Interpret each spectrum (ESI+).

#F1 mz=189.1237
55.0540/0.262 "C4H7+"
69.0713/0.208
72.0808/0.554 "C4H10N+"
84.0437/0.250 "C4H6NO+"
84.0808/0.266 "C5H10N+"
86.0962/1.000 "C5H12N+"
118.0871/0.498 "C5H12NO2+ loss of C3H5NO"
130.0505/0.352 "C5H8NO3+ loss of C3H9N"
142.1253/0.120
171.0899/0.227
Ion C8H17N2O3+, likely [M+H]+ of C8H16N2O3; structure open. RT 1.9 min.

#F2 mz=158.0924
68.0489/0.048 "C4H6N+ loss of C2H6N2O2"
70.0645/0.792 "C4H8N+ loss of C2H4N2O2"
71.0676/0.048
95.0604/0.045 "C5H7N2+ loss of CH5NO2"
112.0870/1.000 "C5H10N3+ loss of CH2O2"
113.0712/0.041 "C5H9N2O+ loss of CH3NO"
116.9765/0.103
130.0644/0.254
141.0658/0.161 "C6H9N2O2+ loss of NH3"
158.0925/0.786 "C6H12N3O2+ precursor"
Ion C6H12N3O2+, likely [M+H]+ of C6H11N3O2; structure open. Class: Carboxylic acids and derivatives. RT 1.8 min.
Structure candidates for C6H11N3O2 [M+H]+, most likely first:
- 30% 2-amino-5-(cyanoamino)pentanoic acid, N#CNCCCC(N)C(=O)O
- 23% NC1=NCCCC(C(=O)O)N1
- 4% 2-amino-2-(propyliminomethylimino)acetic acid, CCCN=CN=C(N)C(=O)O
- 43% none of these

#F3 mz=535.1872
84.0438/1.000 "C4H6NO+"
102.0552/0.836 "C4H8NO2+"
130.0496/0.147 "C5H8NO3+"
148.0610/0.348 "C5H10NO4+"
213.0874/0.173 "C9H13N2O4+"
231.0976/0.261 "C9H15N2O5+"
241.0826/0.513 "C10H13N2O5+"
259.0929/0.640 "C10H15N2O6+"
260.0952/0.089
277.1023/0.111 "C10H17N2O7+"
Ion C20H31N4O13+, likely [M+H]+ of C20H30N4O13; structure open. RT 1.8 min.
Structure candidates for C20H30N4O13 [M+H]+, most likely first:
- 12% NC(CCC(=O)O)C(=O)NC(CCC(=O)O)C(=O)NC(CCC(=O)O)C(=O)NC(CCC(=O)O)C(=O)O (in silico)
- 6% NC(CCC(=O)NC(CCC(=O)O)C(=O)NC(CCC(=O)NC(CCC(=O)O)C(=O)O)C(=O)O)C(=O)O
- 3% NC(CCC(=O)O)C(=O)NC(CCC(=O)NC(CCC(=O)NC(CCC(=O)O)C(=O)O)C(=O)O)C(=O)O
- 79% none of these

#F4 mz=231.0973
56.0486/0.176 "C3H6N+"
74.0598/0.204 "C3H8NO+"
84.0441/1.000 "C4H6NO+"
84.0804/0.180 "C5H10N+"
86.0955/0.137 "C5H12N+"
120.0658/0.387 "C4H10NO3+"
129.1030/0.095 "C6H13N2O+"
140.0707/0.278 "C7H10NO2+ loss of C2H5NO3"
152.0714/0.120 "C8H10NO2+ loss of CH5NO3"
213.0876/0.100 "C9H13N2O4+ loss of H2O"
Composition C9H15N2O5+; not identified further. Class: Carboxylic acids and derivatives. RT 1.5 min.
Structure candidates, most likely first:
- 17% CC(O)C(NC(=O)C1CCC(=O)N1)C(=O)O as [M+H]+
- 4% Glu-Thr, CC(O)C(NC(=O)C(N)CCC(=O)O)C(=O)O as [M+H-H2O]+
- 79% none of these

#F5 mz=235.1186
70.0643/0.210 "C4H8N+"
81.0440/0.071 "C4H5N2+"
82.0522/0.144
83.0602/0.100 "C4H7N2+"
110.0712/0.747 "C5H8N3+"
162.1031/0.054 "C9H12N3+ loss of C2H3NO2"
166.0616/0.065 "C7H8N3O2+ loss of C4H7N"
207.1250/0.077 "C10H15N4O+ loss of CO"
217.1097/0.048
235.1193/1.000 "C11H15N4O2+ precursor"
[M+H]+ of Cyclo(his-pro) (C11H14N4O2); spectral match. O=C1NC(Cc2cnc[nH]2)C(=O)N2CCCC12. Belongs to Organic acids and derivatives > Carboxylic acids and derivatives. RT 1.8 min.

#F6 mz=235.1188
70.0646/0.279 "C4H8N+"
81.0445/0.068 "C4H5N2+"
82.0521/0.151
83.0600/0.137 "C4H7N2+"
93.0447/0.094 "C5H5N2+"
110.0715/0.720 "C5H8N3+"
162.1027/0.075 "C9H12N3+ loss of C2H3NO2"
166.0612/0.078 "C7H8N3O2+ loss of C4H7N"
207.1245/0.095 "C10H15N4O+ loss of CO"
235.1191/1.000 "C11H15N4O2+ precursor"
Cyclo(his-pro), C11H14N4O2, [M+H]+, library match (level 2). SMILES O=C1NC(Cc2cnc[nH]2)C(=O)N2CCCC12. Compound class: Organic acids and derivatives / Carboxylic acids and derivatives. RT 1.4 min.

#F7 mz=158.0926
70.0647/0.995 "C4H8N+ loss of C2H4N2O2"
71.0491/0.058 "C4H7O+ loss of C2H5N3O"
71.0691/0.062
84.0803/0.100 "C5H10N+ loss of CH2N2O2"
86.0976/0.046
112.0871/1.000 "C5H10N3+ loss of CH2O2"
113.0907/0.059
139.0870/0.039
141.0667/0.136 "C6H9N2O2+ loss of NH3"
158.0922/0.555 "C6H12N3O2+ precursor"
Ion C6H12N3O2+, likely [M+H]+ of C6H11N3O2; structure open. Class: Carboxylic acids and derivatives. RT 1.4 min.
Structure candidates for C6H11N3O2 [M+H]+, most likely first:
- 30% 2-amino-5-(cyanoamino)pentanoic acid, N#CNCCCC(N)C(=O)O
- 23% NC1=NCCCC(C(=O)O)N1
- 4% 2-amino-2-(propyliminomethylimino)acetic acid, CCCN=CN=C(N)C(=O)O
- 43% none of these

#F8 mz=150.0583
56.0489/0.915 "C3H6N+ loss of C2H6O2S"
61.0101/1.000 "C2H5S+ loss of C3H7NO2"
74.0234/0.137 "C2H4NO2+ loss of C3H8S"
74.0595/0.063 "C3H8NO+ loss of C2H4OS"
84.0439/0.051 "C4H6NO+ loss of CH6OS"
85.0282/0.055 "C4H5O2+ loss of CH7NS"
87.0259/0.170 "C4H7S+ loss of CH5NO2"
102.0553/0.297 "C4H8NO2+ loss of CH4S"
104.0531/0.562 "C4H10NS+ loss of CH2O2"
133.0320/0.299 "C5H9O2S+ loss of NH3"
Neutral formula C5H11NO2S ([M+H]+); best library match Methionine, SMILES CSCCC(N)C(=O)O. No standard was run, so an isomer is possible. RT 1.4 min.

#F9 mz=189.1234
56.0483/0.246
72.0799/0.783 "C4H10N+"
84.0441/0.515 "C4H6NO+"
84.0802/1.000 "C5H10N+"
85.0841/0.195
102.0546/0.181 "C4H8NO2+ loss of C4H9NO"
118.0863/0.390 "C5H12NO2+ loss of C3H5NO"
130.0497/0.515 "C5H8NO3+ loss of C3H9N"
148.0605/0.240
171.0914/0.187
Ion C8H17N2O3+, likely [M+H]+ of C8H16N2O3; structure open. Class: Carboxylic acids and derivatives. RT 1.5 min.
Structure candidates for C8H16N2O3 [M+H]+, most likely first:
- 10% N-alpha-acetyllysine, CC(=O)NC(CCCCN)C(=O)O
- 5% Ala-Val, CC(N)C(=O)NC(C(=O)O)C(C)C
- 85% none of these

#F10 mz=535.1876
84.0438/1.000 "C4H6NO+"
85.0468/0.074
102.0549/0.868 "C4H8NO2+"
130.0497/0.115 "C5H8NO3+"
148.0604/0.157 "C5H10NO4+"
213.0876/0.081 "C9H13N2O4+"
231.0971/0.123 "C9H15N2O5+"
241.0824/0.225 "C10H13N2O5+"
259.0937/0.524
277.1037/0.069 "C10H17N2O7+"
Ion C20H31N4O13+, likely [M+H]+ of C20H30N4O13; structure open. RT 1.5 min.
Structure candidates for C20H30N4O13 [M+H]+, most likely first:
- 12% NC(CCC(=O)O)C(=O)NC(CCC(=O)O)C(=O)NC(CCC(=O)O)C(=O)NC(CCC(=O)O)C(=O)O (in silico)
- 6% NC(CCC(=O)NC(CCC(=O)O)C(=O)NC(CCC(=O)NC(CCC(=O)O)C(=O)O)C(=O)O)C(=O)O
- 3% NC(CCC(=O)O)C(=O)NC(CCC(=O)NC(CCC(=O)NC(CCC(=O)O)C(=O)O)C(=O)O)C(=O)O
- 79% none of these

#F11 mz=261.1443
56.0490/0.023
69.0689/0.060
84.0439/0.028
84.0804/0.220 "C5H10N+"
86.0959/1.000 "C5H12N+"
87.0994/0.055
130.0497/0.031
132.1022/0.504 "C6H14NO2+"
133.1050/0.048
147.0767/0.025
Ion C11H21N2O5+, likely [M+H]+ of C11H20N2O5; structure open. Class: Carboxylic acids and derivatives. RT 1.8 min.
Structure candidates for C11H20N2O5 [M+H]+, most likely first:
- 22% gamma-Glutamylleucine, CC(C)CC(NC(=O)CCC(N)C(=O)O)C(=O)O
- 9% gamma-Glu-Ile, CCC(C)C(NC(=O)CCC(N)C(=O)O)C(=O)O
- 5% 2-[[(4S)-4-amino-4-carboxybutanoyl]amino]hexanoic acid, CCCCC(NC(=O)CCC(N)C(=O)O)C(=O)O
- 4% Glu-Leu, CC(C)CC(NC(=O)C(N)CCC(=O)O)C(=O)O
- 60% none of these

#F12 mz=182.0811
77.0380/0.103 "C6H5+"
91.0542/0.371 "C7H7+ loss of C2H5NO3"
95.0493/0.096 "C6H7O+ loss of C3H5NO2"
107.0499/0.074 "C7H7O+ loss of C2H5NO2"
119.0493/0.312 "C8H7O+ loss of CH5NO2"
123.0441/0.546 "C7H7O2+ loss of C2H5NO"
136.0757/1.000 "C8H10NO+ loss of CH2O2"
137.0793/0.080
147.0440/0.142 "C9H7O2+ loss of H2O + NH3"
165.0545/0.123 "C9H9O3+ loss of NH3"
Level 2: Tyrosine | C9H11NO3 | [M+H]+ | NC(Cc1ccc(O)cc1)C(=O)O. (Organic acids and derivatives / Carboxylic acids and derivatives). RT 1.5 min.

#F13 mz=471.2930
70.0647/0.513 "C4H8N+"
72.0799/0.095 "C4H10N+"
84.0441/0.056 "C4H6NO+"
84.0804/0.295 "C5H10N+"
129.1016/0.201 "C6H13N2O+"
130.0496/0.155 "C5H8NO3+"
147.0765/0.179 "C5H11N2O3+"
244.1288/1.000 "C10H18N3O4+"
245.1333/0.115
471.2890/0.052 "C21H39N6O6+ precursor"
Ion C21H39N6O6+, likely [M+H]+ of C21H38N6O6; structure open. RT 1.5 min.
Structure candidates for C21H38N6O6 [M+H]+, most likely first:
- 20% CC(C)C(NC(=O)C(N)CCCCN)C(=O)N1CCCC1C(=O)NC(CCC(N)=O)C(=O)O (in silico)
- 80% none of these

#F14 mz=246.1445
55.0538/0.165 "C4H7+"
70.0647/0.183 "C4H8N+"
72.0802/1.000 "C4H10N+"
84.0444/0.127 "C4H6NO+"
84.0803/0.121 "C5H10N+"
86.0959/0.844 "C5H12N+"
118.0866/0.355 "C5H12NO2+"
130.0504/0.088 "C5H8NO3+"
133.0609/0.165 "C4H9N2O3+"
148.0609/0.059 "C5H10NO4+ loss of C5H10N2"
Ion C10H20N3O4+, likely [M+H]+ of C10H19N3O4; structure open. Class: Carboxylic acids and derivatives. RT 1.4 min.
Structure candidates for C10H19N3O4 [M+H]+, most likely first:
- 30% Ile-Asn, CCC(C)C(N)C(=O)NC(CC(N)=O)C(=O)O
- 10% leucylasparagine, CC(C)CC(N)C(=O)NC(CC(N)=O)C(=O)O
- 60% none of these

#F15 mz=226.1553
70.0647/0.858 "C4H8N+"
71.0692/0.086
84.0803/0.175 "C5H10N+"
116.0712/0.084 "C5H10NO2+"
125.0710/0.386 "C6H9N2O+"
153.0662/0.087 "C7H9N2O2+ loss of C4H11N"
154.0751/0.096
181.1337/0.138 "C10H17N2O+ loss of CH3NO"
209.1290/1.000 "C11H17N2O2+ loss of NH3"
210.1331/0.157
Ion C11H20N3O2+, likely [M+H]+ of C11H19N3O2; structure open. Class: Carboxylic acids and derivatives. RT 1.7 min.
Structure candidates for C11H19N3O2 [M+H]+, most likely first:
- 30% NCCCCC1NC(=O)C2CCCN2C1=O
- 70% none of these

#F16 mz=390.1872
69.0686/0.063
84.0442/0.382 "C4H6NO+"
86.0959/0.916 "C5H12N+"
87.0996/0.063
130.0497/0.106 "C5H8NO3+"
132.1022/1.000 "C6H14NO2+"
148.0609/0.054 "C5H10NO4+"
241.0824/0.118 "C10H13N2O5+"
258.1082/0.078 "C10H16N3O5+"
259.0935/0.128 "C10H15N2O6+"
Ion C16H28N3O8+, likely [M+H]+ of C16H27N3O8; structure open. RT 1.7 min.
Structure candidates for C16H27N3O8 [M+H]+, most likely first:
- 30% Glu-Glu-Ile, CCC(C)C(NC(=O)C(CCC(=O)O)NC(=O)C(N)CCC(=O)O)C(=O)O
- 10% Glu-Glu-Leu, CC(C)CC(NC(=O)C(CCC(=O)O)NC(=O)C(N)CCC(=O)O)C(=O)O
- 3% Glu-Ile-Glu, CCC(C)C(NC(=O)C(N)CCC(=O)O)C(=O)NC(CCC(=O)O)C(=O)O
- 57% none of these

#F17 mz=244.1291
56.0491/0.087 "C3H6N+"
70.0646/1.000 "C4H8N+"
84.0439/0.685 "C4H6NO+"
88.0389/0.073 "C3H6NO2+"
97.0760/0.118 "C5H9N2+"
115.0867/0.942 "C5H11N2O+"
116.0703/0.095 "C5H10NO2+"
116.0896/0.090
130.0511/0.082
181.0983/0.135
Composition C10H18N3O4+; not identified further. Class: Carboxylic acids and derivatives. RT 1.8 min.

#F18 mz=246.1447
56.0487/0.098 "C3H6N+"
70.0648/0.105 "C4H8N+"
72.0804/0.191 "C4H10N+"
84.0439/0.583 "C4H6NO+"
86.0959/1.000 "C5H12N+"
116.0705/0.118 "C5H10NO2+"
118.0863/0.138 "C5H12NO2+"
133.0617/0.262 "C4H9N2O3+"
134.0451/0.119 "C4H8NO4+"
183.1122/0.158 "C9H15N2O2+ loss of CH5NO2"
Ion C10H20N3O4+, likely [M+H]+ of C10H19N3O4; structure open. Class: Carboxylic acids and derivatives. RT 1.8 min.
Structure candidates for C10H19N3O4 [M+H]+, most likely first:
- 30% Ile-Asn, CCC(C)C(N)C(=O)NC(CC(N)=O)C(=O)O
- 10% leucylasparagine, CC(C)CC(N)C(=O)NC(CC(N)=O)C(=O)O
- 60% none of these

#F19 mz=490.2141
70.0647/0.679 "C4H8N+"
74.0589/0.139
84.0440/0.159 "C4H6NO+"
86.0961/0.336 "C5H12N+"
203.1025/1.000 "C8H15N2O4+"
204.1049/0.095
217.0818/0.286 "C8H13N2O5+"
217.1186/0.113 "C9H17N2O4+"
244.0934/0.133 "C9H14N3O5+"
274.1399/0.119 "C11H20N3O5+"
Ion C19H32N5O10+, likely [M+H]+ of C19H31N5O10; structure open. Class: Polypeptides. RT 1.5 min.

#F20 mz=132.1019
69.0693/0.270 "C5H9+ loss of CH5NO2"
86.0960/1.000 "C5H12N+ loss of CH2O2"
87.0992/0.081
Ion C6H14NO2+, likely [M+H]+ of C6H13NO2; structure open. Class: Carboxylic acids and derivatives. RT 1.6 min.
Structure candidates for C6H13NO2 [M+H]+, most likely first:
- 42% Isoleucine, CCC(C)C(N)C(=O)O
- 58% none of these

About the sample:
Organism: Pseudomonas aeruginosa
MS platform: timsTOF Pro
Material: bacterial cell pellet
Medium: LB medium
Method: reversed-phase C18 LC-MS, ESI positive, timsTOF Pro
Strain: isolate ESP067
Time: grown to OD600 about 2
Extract: methanol
Title: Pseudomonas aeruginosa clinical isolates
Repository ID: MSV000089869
